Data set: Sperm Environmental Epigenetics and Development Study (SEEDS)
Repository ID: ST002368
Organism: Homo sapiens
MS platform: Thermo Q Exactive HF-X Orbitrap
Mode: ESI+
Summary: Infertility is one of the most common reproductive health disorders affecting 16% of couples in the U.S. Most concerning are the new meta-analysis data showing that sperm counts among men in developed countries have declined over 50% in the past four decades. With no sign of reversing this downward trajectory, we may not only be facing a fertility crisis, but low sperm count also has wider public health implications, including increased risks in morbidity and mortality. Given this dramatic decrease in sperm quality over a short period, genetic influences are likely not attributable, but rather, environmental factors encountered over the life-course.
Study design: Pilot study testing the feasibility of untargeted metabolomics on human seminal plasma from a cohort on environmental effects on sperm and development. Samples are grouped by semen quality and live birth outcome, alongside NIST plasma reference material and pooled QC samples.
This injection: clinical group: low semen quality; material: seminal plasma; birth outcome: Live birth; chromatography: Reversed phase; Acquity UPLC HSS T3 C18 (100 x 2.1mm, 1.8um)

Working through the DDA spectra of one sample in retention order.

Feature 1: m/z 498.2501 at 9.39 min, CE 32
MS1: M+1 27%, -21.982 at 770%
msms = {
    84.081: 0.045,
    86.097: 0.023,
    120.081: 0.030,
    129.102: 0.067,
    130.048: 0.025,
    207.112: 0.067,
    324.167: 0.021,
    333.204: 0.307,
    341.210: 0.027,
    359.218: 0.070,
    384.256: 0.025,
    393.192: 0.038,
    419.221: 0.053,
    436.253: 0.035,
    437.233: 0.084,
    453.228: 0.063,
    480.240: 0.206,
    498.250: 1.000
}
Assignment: Ion C23H41NNaO7S+, likely [M+Na]+ of C23H41NO7S; structure open. This ion alone may not settle the call. Confidence 0.91.
Peak formulas, by exact mass: m/z 498.250 precursor; m/z 480.240 C23H39NNaO6S+; m/z 453.228 C22H38NaO6S+; m/z 437.233 C22H38NaO5S+; m/z 419.221 C22H36NaO4S+; m/z 393.192 C16H34NaO7S+; m/z 359.218 C20H32NaO4+; m/z 333.204 C18H30NaO4+; m/z 130.048 C3H9NNaO3+; m/z 120.081 C8H10N+; m/z 86.097 C5H12N+; m/z 84.081 C5H10N+

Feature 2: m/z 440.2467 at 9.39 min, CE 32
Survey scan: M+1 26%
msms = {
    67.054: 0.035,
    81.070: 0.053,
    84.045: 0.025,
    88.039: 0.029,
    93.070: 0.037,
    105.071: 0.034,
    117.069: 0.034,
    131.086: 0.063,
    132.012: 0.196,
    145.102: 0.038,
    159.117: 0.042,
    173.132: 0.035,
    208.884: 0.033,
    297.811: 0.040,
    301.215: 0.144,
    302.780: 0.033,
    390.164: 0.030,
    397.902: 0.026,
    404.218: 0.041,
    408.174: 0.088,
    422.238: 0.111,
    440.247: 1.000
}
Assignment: Composition C23H38NO5S+; not identified further. Confidence 0.95.
Peak formulas, by exact mass: m/z 440.247 precursor; m/z 173.132 C13H17+; m/z 159.117 C12H15+; m/z 145.102 C11H13+; m/z 132.012 C4H6NO2S+; m/z 131.086 C10H11+; m/z 117.069 C9H9+; m/z 105.071 C8H9+; m/z 93.070 C7H9+; m/z 88.039 C3H6NO2+; m/z 84.045 C4H6NO+; m/z 81.070 C6H9+; m/z 67.054 C5H7+

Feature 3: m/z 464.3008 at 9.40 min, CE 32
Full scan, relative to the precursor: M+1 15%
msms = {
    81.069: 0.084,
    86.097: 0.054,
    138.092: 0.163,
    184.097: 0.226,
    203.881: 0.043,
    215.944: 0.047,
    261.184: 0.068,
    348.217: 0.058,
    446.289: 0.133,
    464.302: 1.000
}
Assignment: Tentative composition C26H42NO6+. Confidence 0.78.
Peak formulas, by exact mass: m/z 464.302 precursor; m/z 446.289 C26H40NO5+; m/z 348.217 C20H30NO4+; m/z 184.097 C9H14NO3+; m/z 138.092 C8H12NO+; m/z 86.097 C5H12N+; m/z 81.069 C6H9+

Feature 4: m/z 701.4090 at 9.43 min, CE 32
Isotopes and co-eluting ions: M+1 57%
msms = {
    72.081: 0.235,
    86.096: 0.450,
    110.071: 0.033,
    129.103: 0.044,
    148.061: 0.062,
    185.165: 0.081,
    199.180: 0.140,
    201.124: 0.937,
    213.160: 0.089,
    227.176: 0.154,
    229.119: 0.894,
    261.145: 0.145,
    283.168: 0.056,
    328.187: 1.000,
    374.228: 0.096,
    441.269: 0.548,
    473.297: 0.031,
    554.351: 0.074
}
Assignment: Ion C32H57N6O11+, likely [M+H]+ of C32H56N6O11; structure open. Confidence 0.99.
Peak formulas, by exact mass: m/z 441.269 C20H41O10+; m/z 374.228 C17H32N3O6+; m/z 328.187 C15H26N3O5+; m/z 283.168 C15H19N6+; m/z 261.145 C11H21N2O5+; m/z 229.119 C10H17N2O4+; m/z 227.176 C12H23N2O2+; m/z 213.160 C11H21N2O2+; m/z 201.124 C9H17N2O3+; m/z 199.180 C11H23N2O+; m/z 185.165 C10H21N2O+; m/z 148.061 C5H10NO4+; m/z 129.103 C6H13N2O+; m/z 86.096 C5H12N+; m/z 72.081 C4H10N+

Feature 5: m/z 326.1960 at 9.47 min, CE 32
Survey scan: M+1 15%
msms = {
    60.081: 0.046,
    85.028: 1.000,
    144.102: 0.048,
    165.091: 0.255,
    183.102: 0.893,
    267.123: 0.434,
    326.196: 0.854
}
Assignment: [M+H]+ of CAR 10:3;O, C17H27NO5 (rule-based lipid annotation).
Peak formulas, by exact mass: m/z 326.196 precursor; m/z 267.123 C14H19O5+; m/z 183.102 C10H15O3+; m/z 165.091 C10H13O2+; m/z 144.102 C7H14NO2+; m/z 85.028 C4H5O2+; m/z 60.081 C3H10N+

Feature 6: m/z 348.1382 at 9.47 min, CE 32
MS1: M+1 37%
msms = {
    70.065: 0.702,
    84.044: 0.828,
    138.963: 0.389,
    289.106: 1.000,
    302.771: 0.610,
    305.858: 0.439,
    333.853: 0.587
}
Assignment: Unassigned.

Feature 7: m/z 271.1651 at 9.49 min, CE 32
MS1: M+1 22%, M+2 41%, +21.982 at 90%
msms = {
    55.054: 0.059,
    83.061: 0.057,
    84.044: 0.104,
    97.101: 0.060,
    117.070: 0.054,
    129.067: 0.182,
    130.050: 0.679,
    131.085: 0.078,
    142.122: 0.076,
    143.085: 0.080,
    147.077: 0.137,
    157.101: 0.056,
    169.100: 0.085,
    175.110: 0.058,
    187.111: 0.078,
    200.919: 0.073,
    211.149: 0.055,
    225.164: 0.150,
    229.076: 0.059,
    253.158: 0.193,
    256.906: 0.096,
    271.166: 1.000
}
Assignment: Composition C13H23N2O4+; not identified further. Likely class: Carboxylic acids and derivatives. Confidence 0.98.
Peak formulas, by exact mass: m/z 271.166 precursor; m/z 157.101 C12H13+; m/z 147.077 C5H11N2O3+; m/z 143.085 C11H11+; m/z 142.122 C8H16NO+; m/z 131.085 C10H11+; m/z 130.050 C5H8NO3+; m/z 129.067 C5H9N2O2+; m/z 117.070 C9H9+; m/z 97.101 C7H13+; m/z 84.044 C4H6NO+; m/z 83.061 C4H7N2+; m/z 55.054 C4H7+

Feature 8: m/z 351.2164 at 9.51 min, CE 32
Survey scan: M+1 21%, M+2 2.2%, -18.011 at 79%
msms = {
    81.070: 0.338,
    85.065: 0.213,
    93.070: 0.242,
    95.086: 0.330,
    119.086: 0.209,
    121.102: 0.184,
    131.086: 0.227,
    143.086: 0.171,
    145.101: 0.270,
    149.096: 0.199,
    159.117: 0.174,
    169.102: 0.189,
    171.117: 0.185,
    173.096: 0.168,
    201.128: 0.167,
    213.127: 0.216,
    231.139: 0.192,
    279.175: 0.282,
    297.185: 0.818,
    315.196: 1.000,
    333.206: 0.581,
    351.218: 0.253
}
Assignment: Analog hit: PGB1 | CCCCCC(O)C=CC1=C(CCCCCCC(=O)O)C(=O)CC1 | [M+H]+ | delta +13.9793 | +O -H2. Ion C20H31O5+, neutral C20H30O5. Treat the relationship as a lead only.
Peak formulas, by exact mass: m/z 351.218 precursor; m/z 333.206 C20H29O4+; m/z 315.196 C20H27O3+; m/z 297.185 C20H25O2+; m/z 173.096 C12H13O+; m/z 171.117 C13H15+; m/z 159.117 C12H15+; m/z 145.101 C11H13+; m/z 143.086 C11H11+; m/z 131.086 C10H11+; m/z 121.102 C9H13+; m/z 119.086 C9H11+; m/z 95.086 C7H11+; m/z 93.070 C7H9+; m/z 81.070 C6H9+

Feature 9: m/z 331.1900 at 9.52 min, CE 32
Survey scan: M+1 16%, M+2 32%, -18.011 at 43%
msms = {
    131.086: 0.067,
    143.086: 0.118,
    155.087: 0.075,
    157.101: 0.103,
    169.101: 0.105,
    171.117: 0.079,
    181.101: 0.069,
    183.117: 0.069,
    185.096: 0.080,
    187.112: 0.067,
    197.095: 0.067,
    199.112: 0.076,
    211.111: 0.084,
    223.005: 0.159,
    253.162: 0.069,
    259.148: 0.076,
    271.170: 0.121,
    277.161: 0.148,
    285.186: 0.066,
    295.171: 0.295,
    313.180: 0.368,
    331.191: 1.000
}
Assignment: Composition C20H27O4+; not identified further. Confidence 0.98.
Peak formulas, by exact mass: m/z 331.191 precursor; m/z 313.180 C20H25O3+; m/z 295.171 C20H23O2+; m/z 285.186 C19H25O2+; m/z 271.170 C18H23O2+; m/z 259.148 C20H19+; m/z 211.111 C15H15O+; m/z 199.112 C14H15O+; m/z 197.095 C14H13O+; m/z 187.112 C13H15O+; m/z 185.096 C13H13O+; m/z 183.117 C14H15+; m/z 181.101 C14H13+; m/z 171.117 C13H15+; m/z 169.101 C13H13+; m/z 157.101 C12H13+; m/z 143.086 C11H11+; m/z 131.086 C10H11+

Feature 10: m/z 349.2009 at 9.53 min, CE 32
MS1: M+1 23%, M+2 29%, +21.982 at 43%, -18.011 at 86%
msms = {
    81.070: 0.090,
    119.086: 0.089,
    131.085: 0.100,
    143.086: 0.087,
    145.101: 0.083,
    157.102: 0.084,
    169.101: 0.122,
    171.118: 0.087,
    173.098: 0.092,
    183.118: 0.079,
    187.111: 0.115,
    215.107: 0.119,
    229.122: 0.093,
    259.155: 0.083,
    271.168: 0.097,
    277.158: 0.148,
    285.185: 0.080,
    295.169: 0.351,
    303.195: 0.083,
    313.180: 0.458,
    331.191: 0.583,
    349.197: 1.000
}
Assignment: No annotation.

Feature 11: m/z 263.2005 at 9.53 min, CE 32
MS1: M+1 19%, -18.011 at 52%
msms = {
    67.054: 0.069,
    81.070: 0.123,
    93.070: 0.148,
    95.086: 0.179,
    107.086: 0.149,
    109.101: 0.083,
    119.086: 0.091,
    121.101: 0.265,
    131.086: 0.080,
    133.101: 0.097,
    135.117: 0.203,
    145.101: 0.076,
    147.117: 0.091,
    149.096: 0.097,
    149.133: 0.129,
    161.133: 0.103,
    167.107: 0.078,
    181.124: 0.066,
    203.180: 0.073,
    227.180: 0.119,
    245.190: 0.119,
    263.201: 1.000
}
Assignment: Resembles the [M+H]+ spectrum of FA 18:4 (m/z 277.2162); the precursor differs by -CH2. Likely C17H26O2, observed as [M+H]+. Most simply one CH2 fewer (demethylated form or lower homolog), position undetermined. The scaffold is a hypothesis.
Peak formulas, by exact mass: m/z 263.201 precursor; m/z 245.190 C17H25O+; m/z 227.180 C17H23+; m/z 203.180 C15H23+; m/z 167.107 C10H15O2+; m/z 161.133 C12H17+; m/z 149.133 C11H17+; m/z 149.096 C10H13O+; m/z 147.117 C11H15+; m/z 145.101 C11H13+; m/z 135.117 C10H15+; m/z 133.101 C10H13+; m/z 131.086 C10H11+; m/z 121.101 C9H13+; m/z 119.086 C9H11+; m/z 109.101 C8H13+; m/z 107.086 C8H11+; m/z 95.086 C7H11+; m/z 93.070 C7H9+; m/z 81.070 C6H9+; m/z 67.054 C5H7+

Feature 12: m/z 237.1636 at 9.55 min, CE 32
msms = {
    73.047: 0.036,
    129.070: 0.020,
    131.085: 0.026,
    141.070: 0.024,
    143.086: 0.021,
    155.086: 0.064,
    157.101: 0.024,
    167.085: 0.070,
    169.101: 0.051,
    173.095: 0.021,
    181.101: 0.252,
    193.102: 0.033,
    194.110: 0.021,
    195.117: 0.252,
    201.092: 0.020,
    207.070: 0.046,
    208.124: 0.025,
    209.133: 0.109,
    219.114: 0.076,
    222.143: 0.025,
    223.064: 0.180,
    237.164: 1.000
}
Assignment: Composition C18H21+; not identified further. Confidence 0.93.
Peak formulas, by exact mass: m/z 237.164 precursor; m/z 209.133 C16H17+; m/z 208.124 C16H16+•; m/z 195.117 C15H15+; m/z 193.102 C15H13+; m/z 181.101 C14H13+; m/z 169.101 C13H13+; m/z 167.085 C13H11+; m/z 157.101 C12H13+; m/z 155.086 C12H11+; m/z 143.086 C11H11+; m/z 141.070 C11H9+; m/z 131.085 C10H11+; m/z 129.070 C10H9+

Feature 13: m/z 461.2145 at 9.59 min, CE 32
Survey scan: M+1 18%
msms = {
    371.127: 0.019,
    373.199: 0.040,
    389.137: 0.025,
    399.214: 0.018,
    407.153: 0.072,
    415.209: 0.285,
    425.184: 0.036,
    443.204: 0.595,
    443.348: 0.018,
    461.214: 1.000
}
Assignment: Ion C23H34NaO8+, likely [M+Na]+ of C23H34O8; structure open. Confidence 0.94.
Peak formulas, by exact mass: m/z 461.214 precursor; m/z 443.204 C23H32NaO7+; m/z 415.209 C22H32NaO6+; m/z 373.199 C20H30NaO5+

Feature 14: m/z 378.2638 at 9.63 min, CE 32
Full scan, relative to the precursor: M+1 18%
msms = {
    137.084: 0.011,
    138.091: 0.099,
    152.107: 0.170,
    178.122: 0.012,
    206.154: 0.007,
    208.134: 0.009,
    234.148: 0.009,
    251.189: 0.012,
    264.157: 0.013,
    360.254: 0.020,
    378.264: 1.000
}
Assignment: Composition C22H36NO4+; not identified further. Confidence 0.99.
Peak formulas, by exact mass: m/z 378.264 precursor; m/z 360.254 C22H34NO3+; m/z 234.148 C14H20NO2+; m/z 208.134 C12H18NO2+; m/z 178.122 C11H16NO+; m/z 152.107 C9H14NO+; m/z 138.091 C8H12NO+

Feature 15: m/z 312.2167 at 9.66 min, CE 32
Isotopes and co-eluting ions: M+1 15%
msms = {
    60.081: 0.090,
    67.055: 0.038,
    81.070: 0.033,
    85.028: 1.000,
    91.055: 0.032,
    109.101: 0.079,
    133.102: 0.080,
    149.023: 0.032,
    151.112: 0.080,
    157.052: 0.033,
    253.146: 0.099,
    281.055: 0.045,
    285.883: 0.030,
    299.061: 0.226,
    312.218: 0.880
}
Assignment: Composition C17H30NO4+; not identified further. Likely class: Fatty Acyls. Confidence 1.00.
Peak formulas, by exact mass: m/z 312.218 precursor; m/z 151.112 C10H15O+; m/z 133.102 C10H13+; m/z 109.101 C8H13+; m/z 85.028 C4H5O2+; m/z 60.081 C3H10N+

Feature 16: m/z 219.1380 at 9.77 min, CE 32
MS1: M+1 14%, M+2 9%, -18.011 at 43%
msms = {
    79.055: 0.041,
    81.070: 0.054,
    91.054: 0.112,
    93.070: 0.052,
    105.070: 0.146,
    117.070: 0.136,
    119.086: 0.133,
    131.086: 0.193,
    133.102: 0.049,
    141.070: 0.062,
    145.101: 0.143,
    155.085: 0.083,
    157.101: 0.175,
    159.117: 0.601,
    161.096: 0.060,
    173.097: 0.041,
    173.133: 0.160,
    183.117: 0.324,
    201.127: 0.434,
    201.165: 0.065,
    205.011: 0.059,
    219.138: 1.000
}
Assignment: Composition C14H19O2+; not identified further. Confidence 1.00.
Peak formulas, by exact mass: m/z 219.138 precursor; m/z 201.127 C14H17O+; m/z 183.117 C14H15+; m/z 173.133 C13H17+; m/z 173.097 C12H13O+; m/z 161.096 C11H13O+; m/z 159.117 C12H15+; m/z 157.101 C12H13+; m/z 155.085 C12H11+; m/z 145.101 C11H13+; m/z 141.070 C11H9+; m/z 133.102 C10H13+; m/z 131.086 C10H11+; m/z 119.086 C9H11+; m/z 117.070 C9H9+; m/z 105.070 C8H9+; m/z 93.070 C7H9+; m/z 91.054 C7H7+; m/z 81.070 C6H9+; m/z 79.055 C6H7+

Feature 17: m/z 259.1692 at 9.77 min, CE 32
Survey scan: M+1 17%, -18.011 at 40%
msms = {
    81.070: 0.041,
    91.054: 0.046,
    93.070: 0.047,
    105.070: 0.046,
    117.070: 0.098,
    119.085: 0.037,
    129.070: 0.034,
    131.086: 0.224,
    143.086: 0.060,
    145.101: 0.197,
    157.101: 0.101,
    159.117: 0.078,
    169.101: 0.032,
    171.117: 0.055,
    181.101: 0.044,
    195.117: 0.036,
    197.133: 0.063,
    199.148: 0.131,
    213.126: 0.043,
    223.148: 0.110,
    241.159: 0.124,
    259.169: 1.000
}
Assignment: Composition C17H23O2+; not identified further. Confidence 1.00.
Peak formulas, by exact mass: m/z 259.169 precursor; m/z 241.159 C17H21O+; m/z 223.148 C17H19+; m/z 199.148 C15H19+; m/z 197.133 C15H17+; m/z 195.117 C15H15+; m/z 181.101 C14H13+; m/z 171.117 C13H15+; m/z 169.101 C13H13+; m/z 159.117 C12H15+; m/z 157.101 C12H13+; m/z 145.101 C11H13+; m/z 143.086 C11H11+; m/z 131.086 C10H11+; m/z 129.070 C10H9+; m/z 119.085 C9H11+; m/z 117.070 C9H9+; m/z 105.070 C8H9+; m/z 93.070 C7H9+; m/z 91.054 C7H7+; m/z 81.070 C6H9+

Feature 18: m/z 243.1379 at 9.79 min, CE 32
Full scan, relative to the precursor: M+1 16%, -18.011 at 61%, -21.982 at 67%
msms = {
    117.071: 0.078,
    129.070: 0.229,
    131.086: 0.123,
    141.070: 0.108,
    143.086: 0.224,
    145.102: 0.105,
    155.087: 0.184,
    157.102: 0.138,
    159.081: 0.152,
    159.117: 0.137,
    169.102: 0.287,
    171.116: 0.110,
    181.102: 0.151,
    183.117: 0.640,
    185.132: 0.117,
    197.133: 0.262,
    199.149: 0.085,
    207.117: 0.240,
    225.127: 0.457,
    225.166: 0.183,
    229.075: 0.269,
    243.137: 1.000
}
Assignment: Composition C16H19O2+; not identified further. Confidence 0.99.
Peak formulas, by exact mass: m/z 243.137 precursor; m/z 225.127 C16H17O+; m/z 207.117 C16H15+; m/z 199.149 C15H19+; m/z 197.133 C15H17+; m/z 185.132 C14H17+; m/z 183.117 C14H15+; m/z 181.102 C14H13+; m/z 171.116 C13H15+; m/z 169.102 C13H13+; m/z 159.117 C12H15+; m/z 159.081 C11H11O+; m/z 157.102 C12H13+; m/z 155.087 C12H11+; m/z 145.102 C11H13+; m/z 143.086 C11H11+; m/z 141.070 C11H9+; m/z 131.086 C10H11+; m/z 129.070 C10H9+; m/z 117.071 C9H9+

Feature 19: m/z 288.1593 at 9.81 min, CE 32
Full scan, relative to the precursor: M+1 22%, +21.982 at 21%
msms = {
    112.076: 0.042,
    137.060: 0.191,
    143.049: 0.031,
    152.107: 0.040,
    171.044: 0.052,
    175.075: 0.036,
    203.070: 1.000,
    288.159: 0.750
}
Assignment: Composition C17H22NO3+; not identified further. Confidence 1.00.
Peak formulas, by exact mass: m/z 288.159 precursor; m/z 203.070 C12H11O3+; m/z 171.044 C11H7O2+; m/z 152.107 C9H14NO+; m/z 137.060 C8H9O2+; m/z 112.076 C6H10NO+

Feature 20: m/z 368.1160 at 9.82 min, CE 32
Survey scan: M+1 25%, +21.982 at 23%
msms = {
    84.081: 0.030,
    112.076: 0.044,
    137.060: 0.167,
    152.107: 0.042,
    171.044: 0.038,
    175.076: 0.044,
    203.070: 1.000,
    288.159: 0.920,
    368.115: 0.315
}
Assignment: Ion C17H22NO6S+, likely [M+H]+ of C17H21NO6S; structure open. Confidence 0.99.
Peak formulas, by exact mass: m/z 368.115 precursor; m/z 288.159 C17H22NO3+; m/z 203.070 C12H11O3+; m/z 175.076 C11H11O2+; m/z 152.107 C9H14NO+; m/z 137.060 C8H9O2+; m/z 112.076 C6H10NO+
Ranked candidates for C17H21NO6S [M+H]+: COc1cc(C=CC=CC(=O)N2CCCCC2)ccc1OS(=O)(=O)O (in silico) 0.21; not listed 0.79

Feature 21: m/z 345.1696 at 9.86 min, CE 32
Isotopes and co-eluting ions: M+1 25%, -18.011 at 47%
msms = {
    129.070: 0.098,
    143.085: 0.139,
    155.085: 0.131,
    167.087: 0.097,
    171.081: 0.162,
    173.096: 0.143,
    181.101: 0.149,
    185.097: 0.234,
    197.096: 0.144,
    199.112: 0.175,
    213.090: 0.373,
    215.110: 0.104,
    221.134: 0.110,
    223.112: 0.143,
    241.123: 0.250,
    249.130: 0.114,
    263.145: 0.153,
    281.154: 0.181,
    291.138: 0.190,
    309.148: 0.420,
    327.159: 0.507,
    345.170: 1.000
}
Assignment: Composition C20H25O5+; not identified further. Confidence 1.00.
Peak formulas, by exact mass: m/z 345.170 precursor; m/z 327.159 C20H23O4+; m/z 309.148 C20H21O3+; m/z 291.138 C20H19O2+; m/z 281.154 C19H21O2+; m/z 241.123 C16H17O2+; m/z 223.112 C16H15O+; m/z 199.112 C14H15O+; m/z 197.096 C14H13O+; m/z 185.097 C13H13O+; m/z 181.101 C14H13+; m/z 173.096 C12H13O+; m/z 171.081 C12H11O+; m/z 167.087 C13H11+; m/z 155.085 C12H11+; m/z 143.085 C11H11+; m/z 129.070 C10H9+

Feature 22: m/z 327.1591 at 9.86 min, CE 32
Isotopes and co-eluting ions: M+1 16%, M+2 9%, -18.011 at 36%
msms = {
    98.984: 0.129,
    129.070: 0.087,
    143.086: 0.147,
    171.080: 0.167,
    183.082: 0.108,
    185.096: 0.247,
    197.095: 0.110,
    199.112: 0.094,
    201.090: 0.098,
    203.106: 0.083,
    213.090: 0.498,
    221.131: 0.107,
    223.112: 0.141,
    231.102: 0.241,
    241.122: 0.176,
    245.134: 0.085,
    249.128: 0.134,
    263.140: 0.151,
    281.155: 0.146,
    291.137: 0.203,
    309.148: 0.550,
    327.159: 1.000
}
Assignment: Composition C20H23O4+; not identified further. Confidence 1.00.
Peak formulas, by exact mass: m/z 327.159 precursor; m/z 309.148 C20H21O3+; m/z 249.128 C18H17O+; m/z 241.122 C16H17O2+; m/z 231.102 C14H15O3+; m/z 223.112 C16H15O+; m/z 213.090 C14H13O2+; m/z 203.106 C13H15O2+; m/z 199.112 C14H15O+; m/z 185.096 C13H13O+; m/z 171.080 C12H11O+; m/z 143.086 C11H11+; m/z 129.070 C10H9+

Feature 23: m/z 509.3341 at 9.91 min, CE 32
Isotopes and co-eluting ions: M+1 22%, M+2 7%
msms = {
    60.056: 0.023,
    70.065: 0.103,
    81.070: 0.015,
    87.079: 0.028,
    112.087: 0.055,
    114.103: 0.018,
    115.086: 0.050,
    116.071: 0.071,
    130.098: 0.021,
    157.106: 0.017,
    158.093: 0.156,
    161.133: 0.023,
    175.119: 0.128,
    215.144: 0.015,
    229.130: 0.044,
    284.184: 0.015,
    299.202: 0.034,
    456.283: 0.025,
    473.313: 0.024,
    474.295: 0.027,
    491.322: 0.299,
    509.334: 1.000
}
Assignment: Ion C26H45N4O6+, likely [M+H]+ of C26H44N4O6; structure open. Confidence 0.95.
Peak formulas, by exact mass: m/z 509.334 precursor; m/z 491.322 C26H43N4O5+; m/z 473.313 C26H41N4O4+; m/z 299.202 C20H27O2+; m/z 229.130 C9H17N4O3+; m/z 215.144 C15H19O+; m/z 175.119 C6H15N4O2+; m/z 161.133 C12H17+; m/z 158.093 C6H12N3O2+; m/z 130.098 C5H12N3O+; m/z 116.071 C5H10NO2+; m/z 115.086 C5H11N2O+; m/z 114.103 C5H12N3+; m/z 112.087 C5H10N3+; m/z 81.070 C6H9+; m/z 70.065 C4H8N+
Ranked candidates for C26H44N4O6 [M+H]+: CCCCCC(O)C=CC1C(O)CC(=O)C1CC=CCCCC(=O)NC(CCCNC(=N)N)C(=O)O (in silico) 0.07; CCCCCC(O)C=CC1OC2CC(O2)C1CC=CCCCC(=O)NC(CCCNC(=N)N)C(=O)O (in silico) 0.03; not listed 0.90

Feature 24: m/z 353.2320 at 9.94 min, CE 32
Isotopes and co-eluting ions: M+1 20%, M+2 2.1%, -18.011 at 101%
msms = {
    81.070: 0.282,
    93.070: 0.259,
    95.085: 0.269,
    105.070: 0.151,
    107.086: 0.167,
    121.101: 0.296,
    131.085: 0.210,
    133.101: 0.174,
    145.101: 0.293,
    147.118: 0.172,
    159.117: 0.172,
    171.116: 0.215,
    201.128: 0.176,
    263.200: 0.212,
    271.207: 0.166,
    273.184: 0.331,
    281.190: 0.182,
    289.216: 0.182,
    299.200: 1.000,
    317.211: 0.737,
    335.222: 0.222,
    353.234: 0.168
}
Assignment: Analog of 16,16-dimethyl Prostaglandin E1 (CCCCC(C)(C)C(O)C=CC1C(O)CC(=O)C1CCCCCCC(=O)O); mass difference -30.0470, -C2H6. So [M+H]+ of C20H32O5. Treat the relationship as a lead only.
Peak formulas, by exact mass: m/z 353.234 precursor; m/z 335.222 C20H31O4+; m/z 317.211 C20H29O3+; m/z 299.200 C20H27O2+; m/z 281.190 C20H25O+; m/z 273.184 C18H25O2+; m/z 271.207 C19H27O+; m/z 171.116 C13H15+; m/z 159.117 C12H15+; m/z 147.118 C11H15+; m/z 145.101 C11H13+; m/z 133.101 C10H13+; m/z 131.085 C10H11+; m/z 121.101 C9H13+; m/z 107.086 C8H11+; m/z 105.070 C8H9+; m/z 95.085 C7H11+; m/z 93.070 C7H9+; m/z 81.070 C6H9+

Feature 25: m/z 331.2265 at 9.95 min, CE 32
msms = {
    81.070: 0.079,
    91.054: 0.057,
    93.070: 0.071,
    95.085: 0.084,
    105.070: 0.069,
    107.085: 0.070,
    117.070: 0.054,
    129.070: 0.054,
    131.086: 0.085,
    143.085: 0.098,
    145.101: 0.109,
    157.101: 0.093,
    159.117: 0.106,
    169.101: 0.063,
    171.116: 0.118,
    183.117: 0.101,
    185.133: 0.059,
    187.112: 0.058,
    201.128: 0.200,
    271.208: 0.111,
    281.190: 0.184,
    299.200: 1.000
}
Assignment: Composition C21H31O3+; not identified further. Confidence 1.00.
Peak formulas, by exact mass: m/z 299.200 C20H27O2+; m/z 281.190 C20H25O+; m/z 201.128 C14H17O+; m/z 187.112 C13H15O+; m/z 185.133 C14H17+; m/z 183.117 C14H15+; m/z 171.116 C13H15+; m/z 169.101 C13H13+; m/z 159.117 C12H15+; m/z 157.101 C12H13+; m/z 145.101 C11H13+; m/z 143.085 C11H11+; m/z 131.086 C10H11+; m/z 129.070 C10H9+; m/z 117.070 C9H9+; m/z 107.085 C8H11+; m/z 105.070 C8H9+; m/z 95.085 C7H11+; m/z 93.070 C7H9+; m/z 91.054 C7H7+; m/z 81.070 C6H9+
